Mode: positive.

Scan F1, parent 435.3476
399.3255 (100, C27H43O2+ loss of 2 H2O), 417.3363 (77, C27H45O3+ loss of H2O), 215.1794 (63, C16H23+), 95.0856 (42, C7H11+), 81.0701 (41, C6H9+), 435.3474 (40, precursor), 133.1011 (38, C10H13+), 107.0856 (37, C8H11+), 109.1012 (37, C8H13+), 147.1169 (34, C11H15+), 159.1168 (32, C12H15+), 121.1010 (28, C9H13+), 381.3139 (28, C27H41O+ loss of 3 H2O), 93.0700 (26, C7H9+), 145.1015 (26, C11H13+), 119.0856 (25, C9H11+), 213.1640 (25, C16H21+), 161.1324 (23, C12H17+), 135.1167 (22, C10H15+), 105.0699 (22, C8H9+), 199.1482 (20, C15H19+), 131.0857 (18, C10H11+), 185.1326 (17, C14H17+), 157.1220 (16, C9H17O2+), 91.0544 (15, C7H7+), 187.1479 (15, C14H19+), 243.2107 (15, C18H27+), 79.0543 (14, C6H7+), 241.1950 (13), 171.1172 (13, C13H15+), 259.2052 (12, C18H27O+), 173.1325 (12, C13H17+), 149.1323 (11, C11H17+), 231.1743 (11, C16H23O+), 157.1010 (11, C12H13+), 255.2106 (11)
ID: Ion formula C27H47O4+; adduct and structure open. Class: Steroids and steroid derivatives. (p = 1.00). Elutes at 222 s.

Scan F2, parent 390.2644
123.0442 (100, C7H7O2+), 390.2641 (83, precursor), 74.0968 (38, C4H12N+), 170.1543 (20, C10H20NO+), 355.2656 (17), 95.0855 (13, C7H11+), 91.0544 (10, C7H7+), 179.0703 (10, C10H11O3+), 163.0758 (9, C10H11O2+), 337.2536 (9), 147.1170 (8, C11H15+), 107.0857 (8, C8H11+), 97.0651 (7, C6H9O+), 354.2820 (7), 93.0701 (7, C7H9+), 145.1016 (7, C11H13+), 327.2691 (7), 105.0700 (6, C8H9+), 159.1170 (6, C12H15+), 203.1070 (6, C13H15O2+), 373.2736 (6), 135.1170 (6, C10H15+), 372.2580 (6), 317.1750 (6, C19H25O4+ loss of C4H11N), 149.0602 (5, C9H9O2+), 81.0702 (5, C6H9+), 119.0856 (5, C9H11+), 213.1630 (4, C16H21+), 121.1011 (4, C9H13+), 109.1017 (4, C8H13+), 81.0338 (4), 335.8658 (4), 161.0595 (4), 117.0705 (4), 161.1324 (4), 309.2571 (4)
ID: Ion formula C23H36NO4+; adduct and structure open. (p = 0.97). Elutes at 222 s.

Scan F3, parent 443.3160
443.3132 (100, precursor), 151.0754 (48, C9H11O2+), 191.1065 (14, C12H15O2+), 425.3047 (7, C28H41O3+ loss of H2O), 95.0856 (5, C7H11+), 109.1011 (4, C8H13+), 205.1225 (4, C13H17O2+), 149.0958 (4, C10H13O+), 407.2963 (3), 81.0699 (3, C6H9+), 165.0909 (3, C10H13O2+), 177.0906 (3, C11H13O2+), 189.1270 (2, C13H17O+), 123.0805 (2, C8H11O+), 93.0698 (2), 189.0911 (2), 205.1584 (2), 135.0804 (1), 123.1165 (1), 161.0959 (1), 149.1322 (1), 107.0853 (1), 135.1170 (1), 119.0858 (1), 147.1170 (1), 203.1075 (1), 253.1598 (1), 340.3215 (1), 175.1119 (1), 229.1210 (1), 385.2664 (1), 83.0853 (1)
ID: Ion formula C28H43O4+; adduct and structure open. Class: Prenol lipids. (p = 1.00). Elutes at 223 s.

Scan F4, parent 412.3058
85.0285 (100, C4H5O2+), 271.2267 (88, C16H31O3+), 412.3067 (62, precursor), 95.0852 (13, C7H11+), 81.0699 (12, C6H9+), 109.1013 (9, C8H13+), 107.0856 (7, C8H11+), 121.1011 (7, C9H13+), 135.1171 (6, C10H15+), 93.0698 (6, C7H9+), 71.0856 (5, C5H11+), 145.0489 (5, C6H9O4+), 121.0653 (5, C8H9O+), 150.0957 (4), 106.0594 (4), 79.0543 (4, C6H7+)
ID: Ion formula C23H42NO5+; adduct and structure open. (p = 0.99). Elutes at 225 s.

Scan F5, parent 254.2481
254.2480 (100, precursor), 95.0857 (23, C7H11+), 81.0701 (18, C6H9+), 224.2377 (16, C15H30N+ loss of CH2O), 236.2372 (15, C16H30N+ loss of H2O), 109.1012 (11, C8H13+), 83.0857 (10, C6H11+), 93.0700 (9, C7H9+), 79.0544 (7, C6H7+), 121.1014 (7, C9H13+), 237.1858 (6), 107.0854 (5, C8H11+), 97.1012 (4, C7H13+), 82.0651 (4, C5H8N+), 135.1166 (4, C10H15+), 123.1167 (3, C9H15+), 180.1326 (3), 70.0657 (3, C4H8N+), 83.0493 (2, C5H7O+), 199.0915 (2), 74.9862 (2)
ID: Ion formula C16H32NO+; adduct and structure open. (p = 0.99). Elutes at 225 s.

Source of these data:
The study covers: Homo sapiens, Solanum lycopersicum
MS platform: Q Exactive
This injection: group: mixture percent fecal 1_fecal 2_tomato_serum: 0_25_0_75; material: mixture of extracts; extract: 70/30 methanol/water, SPE; method: C18-RTshift chromatography, positive mode, Q Exactive
Project: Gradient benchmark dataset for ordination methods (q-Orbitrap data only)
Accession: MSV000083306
